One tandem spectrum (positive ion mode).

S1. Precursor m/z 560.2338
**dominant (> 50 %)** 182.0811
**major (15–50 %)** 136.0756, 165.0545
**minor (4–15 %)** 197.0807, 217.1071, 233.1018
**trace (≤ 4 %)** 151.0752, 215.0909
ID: The ion is C25H38NO13+. Class: Carboxylic acids and derivatives. Estimated probability 0.98. Eluted at 2.3 min.
Assigned peaks: 136.0756 = C8H10NO+; 165.0545 = C9H9O3+; 182.0811 = C9H12NO3+; 197.0807 = C10H13O4+; 217.1071 = C10H17O5+

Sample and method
Organism: Valeriana officinalis
MS platform: Orbitrap Fusion
Material: leaf
Setting: botanical garden, adult live plants
Data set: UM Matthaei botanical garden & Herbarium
Keywords: Plant peptides
Repository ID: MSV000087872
